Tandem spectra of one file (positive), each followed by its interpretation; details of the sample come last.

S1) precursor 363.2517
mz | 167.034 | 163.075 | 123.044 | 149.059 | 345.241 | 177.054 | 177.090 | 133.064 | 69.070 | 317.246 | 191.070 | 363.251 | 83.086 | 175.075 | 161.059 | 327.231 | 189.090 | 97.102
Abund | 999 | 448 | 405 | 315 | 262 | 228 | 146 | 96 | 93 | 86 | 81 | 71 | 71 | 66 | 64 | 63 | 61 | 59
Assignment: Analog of Ginkgolic acid (CCCCCCC=CCCCCCCCc1cccc(O)c1C(=O)O); mass difference +15.9949, +O. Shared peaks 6, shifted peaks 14. Likely C22H34O4, observed as [M+H]+. The formula is firmer than the structure. tR 10.8 min.
Peaks:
  363.251 C22H35O4+ precursor
  345.241 C22H33O3+ (H2O lost)
  327.231 C22H31O2+ (2 H2O lost)
  317.246 C21H33O2+ (CH2O2 lost)
  191.070 C11H11O3+
  189.090 C12H13O2+
  177.090 C11H13O2+
  177.054 C10H9O3+
  175.075 C11H11O2+
  167.034 C8H7O4+
  163.075 C10H11O2+
  161.059 C10H9O2+
  149.059 C9H9O2+
  133.064 C9H9O+
  123.044 C7H7O2+
  97.102 C7H13+
  83.086 C6H11+
  69.070 C5H9+

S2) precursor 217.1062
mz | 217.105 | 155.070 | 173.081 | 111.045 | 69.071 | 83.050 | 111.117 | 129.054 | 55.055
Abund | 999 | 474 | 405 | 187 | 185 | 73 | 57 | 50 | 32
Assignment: Unassigned. tR 10.9 min.

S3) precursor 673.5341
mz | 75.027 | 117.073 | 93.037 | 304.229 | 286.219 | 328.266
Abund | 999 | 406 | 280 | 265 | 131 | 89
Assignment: No confident match or formula. tR 10.9 min.

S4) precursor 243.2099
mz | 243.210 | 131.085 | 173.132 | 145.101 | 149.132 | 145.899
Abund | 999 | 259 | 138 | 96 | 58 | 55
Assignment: The ion is C18H27+. tR 10.9 min.
Peaks:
  243.210 C18H27+ precursor
  173.132 C13H17+ (C5H10 lost)
  149.132 C11H17+ (C7H10 lost)
  145.101 C11H13+ (C7H14 lost)
  131.085 C10H11+

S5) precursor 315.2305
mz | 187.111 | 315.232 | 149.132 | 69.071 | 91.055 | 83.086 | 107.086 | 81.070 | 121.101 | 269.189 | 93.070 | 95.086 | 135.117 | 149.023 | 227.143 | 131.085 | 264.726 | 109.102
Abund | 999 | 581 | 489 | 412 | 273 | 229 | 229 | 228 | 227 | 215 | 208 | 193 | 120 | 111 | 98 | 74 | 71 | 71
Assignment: The ion is C21H31O2+. tR 10.9 min.
Peaks:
  315.232 C21H31O2+ precursor
  269.189 C19H25O+ (C2H6O lost)
  227.143 C16H19O+ (C5H12O lost)
  187.111 C13H15O+
  149.132 C11H17+
  135.117 C10H15+
  131.085 C10H11+
  121.101 C9H13+
  109.102 C8H13+
  107.086 C8H11+
  95.086 C7H11+
  93.070 C7H9+
  91.055 C7H7+
  83.086 C6H11+
  81.070 C6H9+
  69.071 C5H9+

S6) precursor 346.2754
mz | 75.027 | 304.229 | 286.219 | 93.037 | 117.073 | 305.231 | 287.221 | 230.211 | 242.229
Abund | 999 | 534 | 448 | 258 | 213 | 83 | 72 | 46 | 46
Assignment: No annotation. tR 10.9 min.

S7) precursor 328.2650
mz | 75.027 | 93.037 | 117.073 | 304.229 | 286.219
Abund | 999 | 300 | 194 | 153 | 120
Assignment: No annotation. tR 11.0 min.

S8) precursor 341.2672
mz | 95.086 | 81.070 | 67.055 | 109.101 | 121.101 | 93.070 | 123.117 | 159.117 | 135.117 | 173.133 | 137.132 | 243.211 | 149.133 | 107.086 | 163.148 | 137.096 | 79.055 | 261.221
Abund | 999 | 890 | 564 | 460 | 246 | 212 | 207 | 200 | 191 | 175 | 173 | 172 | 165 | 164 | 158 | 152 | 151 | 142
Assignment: The ion is C20H37O4+. tR 11.0 min.
Peaks:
  261.221 C18H29O+ (C2H8O3 lost)
  243.211 C18H27+ (C2H10O4 lost)
  173.133 C13H17+
  163.148 C12H19+
  159.117 C12H15+
  149.133 C11H17+
  137.132 C10H17+
  137.096 C9H13O+
  135.117 C10H15+
  123.117 C9H15+
  121.101 C9H13+
  109.101 C8H13+
  107.086 C8H11+
  95.086 C7H11+
  93.070 C7H9+
  81.070 C6H9+
  79.055 C6H7+
  67.055 C5H7+

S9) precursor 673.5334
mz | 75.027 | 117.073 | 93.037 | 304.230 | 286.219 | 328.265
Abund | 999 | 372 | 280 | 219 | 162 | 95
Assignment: No annotation. tR 11.1 min.

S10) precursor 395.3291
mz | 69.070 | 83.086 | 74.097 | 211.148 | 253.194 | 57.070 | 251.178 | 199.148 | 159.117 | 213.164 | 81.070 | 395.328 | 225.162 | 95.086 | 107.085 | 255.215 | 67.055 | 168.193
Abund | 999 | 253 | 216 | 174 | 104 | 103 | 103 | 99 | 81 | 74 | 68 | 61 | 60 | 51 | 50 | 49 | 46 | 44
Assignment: The ion is C28H43O+. tR 11.1 min.
Possible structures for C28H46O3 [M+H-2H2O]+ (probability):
  Cerevisterol, CC(C)C(C)C=CC(C)C1CCC2C3=CC(O)C4(O)CC(O)CCC4(C)C3CCC21C 0.30
  ergosta-7,22-dien-2beta,3alpha,9alpha-triol, CC(C)C(C)C=CC(C)C1CCC2C3=CCC4CC(O)C(O)CC4(C)C3(O)CCC21C 0.04
  something else 0.66
Peaks:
  395.328 C28H43O+ precursor
  253.194 C19H25+
  251.178 C19H23+
  213.164 C16H21+
  211.148 C16H19+
  199.148 C15H19+
  159.117 C12H15+
  107.085 C8H11+
  95.086 C7H11+
  83.086 C6H11+
  81.070 C6H9+
  69.070 C5H9+
  67.055 C5H7+
  57.070 C4H9+

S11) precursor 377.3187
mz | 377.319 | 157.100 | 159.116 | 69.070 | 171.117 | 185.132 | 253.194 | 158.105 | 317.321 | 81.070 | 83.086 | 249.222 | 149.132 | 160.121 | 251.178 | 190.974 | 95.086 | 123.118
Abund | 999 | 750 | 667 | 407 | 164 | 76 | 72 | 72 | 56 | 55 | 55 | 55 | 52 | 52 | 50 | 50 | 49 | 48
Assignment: The ion is C28H41+. tR 11.1 min.
Possible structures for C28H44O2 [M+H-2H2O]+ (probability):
  CC1=C(C=CC2=CCCC3(C)C2CCC3C(C)C=CC(C)C(C)C)CC(O)CC1O 0.06
  CC(C)C(C)C=CC(C)C1CCC2C3=C(CCC21C)C1(C)CCC(O)CC1(O)C=C3 (in silico) 0.05
  something else 0.89
Peaks:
  377.319 C28H41+ precursor
  253.194 C19H25+
  185.132 C14H17+
  171.117 C13H15+
  159.116 C12H15+
  157.100 C12H13+
  149.132 C11H17+
  123.118 C9H15+
  95.086 C7H11+
  83.086 C6H11+
  81.070 C6H9+
  69.070 C5H9+

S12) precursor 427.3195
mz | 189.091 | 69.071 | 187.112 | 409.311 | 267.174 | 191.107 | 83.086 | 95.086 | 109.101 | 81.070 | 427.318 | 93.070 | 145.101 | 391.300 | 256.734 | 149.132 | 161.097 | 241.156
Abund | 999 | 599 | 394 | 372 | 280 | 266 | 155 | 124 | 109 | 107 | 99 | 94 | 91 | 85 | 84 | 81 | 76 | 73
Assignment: The ion is C28H43O3+. Likely class: Steroids and steroid derivatives. tR 11.1 min.
Peaks:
  427.318 C28H43O3+ precursor
  409.311 C28H41O2+ (H2O lost)
  391.300 C28H39O+ (2 H2O lost)
  267.174 C19H23O+
  191.107 C12H15O2+
  189.091 C12H13O2+
  187.112 C13H15O+
  161.097 C11H13O+
  149.132 C11H17+
  145.101 C11H13+
  109.101 C8H13+
  95.086 C7H11+
  93.070 C7H9+
  83.086 C6H11+
  81.070 C6H9+
  69.071 C5H9+

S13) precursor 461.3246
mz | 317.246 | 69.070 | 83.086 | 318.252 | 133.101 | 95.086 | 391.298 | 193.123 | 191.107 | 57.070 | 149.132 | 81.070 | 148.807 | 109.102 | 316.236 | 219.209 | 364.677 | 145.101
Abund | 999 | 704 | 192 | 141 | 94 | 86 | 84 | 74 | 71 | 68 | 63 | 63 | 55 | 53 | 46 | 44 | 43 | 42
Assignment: The ion is C28H45O5+. tR 11.2 min.
Peaks:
  317.246 C21H33O2+
  193.123 C12H17O2+
  191.107 C12H15O2+
  149.132 C11H17+
  145.101 C11H13+
  133.101 C10H13+
  109.102 C8H13+
  95.086 C7H11+
  83.086 C6H11+
  81.070 C6H9+
  69.070 C5H9+
  57.070 C4H9+

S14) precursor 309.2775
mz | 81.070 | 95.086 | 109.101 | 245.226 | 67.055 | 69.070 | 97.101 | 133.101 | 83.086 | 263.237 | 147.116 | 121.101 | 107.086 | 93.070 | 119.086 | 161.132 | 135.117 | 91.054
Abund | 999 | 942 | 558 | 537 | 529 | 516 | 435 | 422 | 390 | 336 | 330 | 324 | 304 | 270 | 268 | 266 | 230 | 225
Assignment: The ion is C20H37O2+. Likely class: Fatty Acyls. tR 11.2 min.
Peaks:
  263.237 C18H31O+ (C2H6O lost)
  245.226 C18H29+ (C2H8O2 lost)
  161.132 C12H17+
  147.116 C11H15+
  135.117 C10H15+
  133.101 C10H13+
  121.101 C9H13+
  119.086 C9H11+
  109.101 C8H13+
  107.086 C8H11+
  97.101 C7H13+
  95.086 C7H11+
  93.070 C7H9+
  91.054 C7H7+
  83.086 C6H11+
  81.070 C6H9+
  69.070 C5H9+
  67.055 C5H7+

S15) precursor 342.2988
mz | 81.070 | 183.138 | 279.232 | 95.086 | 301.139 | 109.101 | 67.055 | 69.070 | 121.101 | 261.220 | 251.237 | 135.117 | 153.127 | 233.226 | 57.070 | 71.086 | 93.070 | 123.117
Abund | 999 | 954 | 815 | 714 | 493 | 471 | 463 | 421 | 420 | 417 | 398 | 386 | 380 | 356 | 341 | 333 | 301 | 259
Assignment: The ion is C20H40NO3+. tR 11.4 min.
Peaks:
  279.232 C18H31O2+ (C2H9NO lost)
  251.237 C17H31O+ (C3H9NO2 lost)
  233.226 C17H29+
  183.138 C11H19O2+
  153.127 C10H17O+
  135.117 C10H15+
  123.117 C9H15+
  121.101 C9H13+
  109.101 C8H13+
  95.086 C7H11+
  93.070 C7H9+
  81.070 C6H9+
  71.086 C5H11+
  69.070 C5H9+
  67.055 C5H7+
  57.070 C4H9+

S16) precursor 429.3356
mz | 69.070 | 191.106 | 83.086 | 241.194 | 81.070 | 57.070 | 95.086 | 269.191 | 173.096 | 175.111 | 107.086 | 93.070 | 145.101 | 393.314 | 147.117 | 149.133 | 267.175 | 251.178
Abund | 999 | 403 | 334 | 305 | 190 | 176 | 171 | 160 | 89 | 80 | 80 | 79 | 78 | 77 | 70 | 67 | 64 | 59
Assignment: Tentative: Ergosterol peroxide (C28H44O3, [M+H]+), CC(C)C(C)C=CC(C)C1CCC2C1(C)CCC1C23C=CC2(CC(O)CCC12C)OO3, or a close isomer. tR 11.6 min.
Peaks:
  393.314 C28H41O+ (2 H2O lost)
  269.191 C19H25O+
  191.106 C12H15O2+
  175.111 C12H15O+
  173.096 C12H13O+
  149.133 C11H17+
  147.117 C11H15+
  145.101 C11H13+
  107.086 C8H11+
  95.086 C7H11+
  93.070 C7H9+
  83.086 C6H11+
  81.070 C6H9+
  69.070 C5H9+
  57.070 C4H9+

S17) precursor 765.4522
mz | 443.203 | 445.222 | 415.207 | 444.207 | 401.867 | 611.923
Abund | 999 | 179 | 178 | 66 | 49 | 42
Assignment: Unassigned. tR 11.6 min.

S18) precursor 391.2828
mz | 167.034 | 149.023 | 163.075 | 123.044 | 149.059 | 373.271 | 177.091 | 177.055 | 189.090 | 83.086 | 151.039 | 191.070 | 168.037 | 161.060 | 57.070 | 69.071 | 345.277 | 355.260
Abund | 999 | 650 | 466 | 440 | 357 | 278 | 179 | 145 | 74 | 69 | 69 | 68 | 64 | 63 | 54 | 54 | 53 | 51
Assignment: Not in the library, but it fragments like Ginkgolic acid ii (CCCCCCC=CCCCCCCCCCc1cccc(O)c1C(=O)O) offset by +15.9949 = +O. 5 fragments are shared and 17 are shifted. Formula C24H38O4, [M+H]+. Reads as an extra oxygen (hydroxylated or oxidized form). The link is tentative. tR 11.7 min.
Peaks:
  345.277 C23H37O2+ (CH2O2 lost)
  191.070 C11H11O3+
  189.090 C12H13O2+
  177.091 C11H13O2+
  177.055 C10H9O3+
  167.034 C8H7O4+
  163.075 C10H11O2+
  161.060 C10H9O2+
  151.039 C8H7O3+
  149.059 C9H9O2+
  149.023 C8H5O3+
  123.044 C7H7O2+
  83.086 C6H11+
  69.071 C5H9+
  57.070 C4H9+

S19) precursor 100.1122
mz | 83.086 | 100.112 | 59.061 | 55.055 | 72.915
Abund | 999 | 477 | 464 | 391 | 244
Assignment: The ion is C6H14N+. Likely class: Organonitrogen compounds. tR 12.0 min.
Peaks:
  100.112 C6H14N+ precursor
  83.086 C6H11+ (NH3 lost)
  55.055 C4H7+ (C2H7N lost)

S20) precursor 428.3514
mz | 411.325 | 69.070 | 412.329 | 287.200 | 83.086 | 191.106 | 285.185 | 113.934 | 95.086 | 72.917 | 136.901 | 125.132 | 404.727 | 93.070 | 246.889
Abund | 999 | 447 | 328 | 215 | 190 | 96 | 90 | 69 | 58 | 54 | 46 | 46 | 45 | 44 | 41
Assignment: The ion is C28H46NO2+. tR 12.5 min.
Peaks:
  411.325 C28H43O2+ (NH3 lost)
  287.200 C19H27O2+
  285.185 C19H25O2+
  191.106 C12H15O2+
  125.132 C9H17+
  95.086 C7H11+
  93.070 C7H9+
  83.086 C6H11+
  69.070 C5H9+

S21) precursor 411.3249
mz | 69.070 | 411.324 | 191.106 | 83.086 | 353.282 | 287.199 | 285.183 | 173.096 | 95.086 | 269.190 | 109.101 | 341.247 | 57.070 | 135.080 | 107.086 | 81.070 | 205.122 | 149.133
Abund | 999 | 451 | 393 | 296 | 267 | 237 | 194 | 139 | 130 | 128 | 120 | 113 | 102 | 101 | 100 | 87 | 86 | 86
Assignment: The ion is C28H43O2+. Likely class: Steroids and steroid derivatives. May be an in-source fragment of S20. tR 12.5 min.
Peaks:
  411.324 C28H43O2+ precursor
  341.247 C23H33O2+ (C5H10 lost)
  287.199 C19H27O2+
  269.190 C19H25O+
  205.122 C13H17O2+
  191.106 C12H15O2+
  173.096 C12H13O+
  149.133 C11H17+
  135.080 C9H11O+
  109.101 C8H13+
  107.086 C8H11+
  95.086 C7H11+
  83.086 C6H11+
  81.070 C6H9+
  69.070 C5H9+
  57.070 C4H9+

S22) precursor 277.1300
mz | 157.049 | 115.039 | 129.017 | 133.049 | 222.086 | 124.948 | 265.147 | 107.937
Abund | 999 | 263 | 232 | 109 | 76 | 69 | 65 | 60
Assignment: Unassigned. tR 13.0 min.

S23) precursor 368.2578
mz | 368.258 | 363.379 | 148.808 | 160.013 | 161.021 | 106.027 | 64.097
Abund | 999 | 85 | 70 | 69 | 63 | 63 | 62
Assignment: Not annotated. tR 13.5 min.

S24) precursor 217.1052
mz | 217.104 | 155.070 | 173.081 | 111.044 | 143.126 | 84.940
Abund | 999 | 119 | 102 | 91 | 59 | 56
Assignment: Not annotated. tR 13.5 min.

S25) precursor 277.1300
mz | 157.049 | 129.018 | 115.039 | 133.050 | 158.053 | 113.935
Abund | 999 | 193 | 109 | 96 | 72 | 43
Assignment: No confident match or formula. tR 13.6 min.

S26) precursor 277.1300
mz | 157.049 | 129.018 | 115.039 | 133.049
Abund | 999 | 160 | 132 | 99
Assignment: Not annotated. tR 14.0 min.

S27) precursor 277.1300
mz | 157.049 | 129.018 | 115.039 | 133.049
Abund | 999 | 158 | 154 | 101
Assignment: Unassigned. tR 14.2 min.

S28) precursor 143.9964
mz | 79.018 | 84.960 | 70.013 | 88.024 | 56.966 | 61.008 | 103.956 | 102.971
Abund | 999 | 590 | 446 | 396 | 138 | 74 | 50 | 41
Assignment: Not annotated. tR 14.3 min.

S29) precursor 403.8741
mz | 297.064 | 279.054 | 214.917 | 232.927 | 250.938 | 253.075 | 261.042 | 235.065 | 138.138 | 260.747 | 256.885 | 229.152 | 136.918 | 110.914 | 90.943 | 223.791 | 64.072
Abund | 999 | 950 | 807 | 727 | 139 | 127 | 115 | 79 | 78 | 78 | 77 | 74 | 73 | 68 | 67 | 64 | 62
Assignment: Unknown. tR 14.3 min.

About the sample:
Listed for the study as a whole: Bacteria, Fungi
Instrument: Q Exactive Plus
Sample: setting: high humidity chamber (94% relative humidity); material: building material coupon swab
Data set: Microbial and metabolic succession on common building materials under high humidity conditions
Keywords: metabolomics, built environment
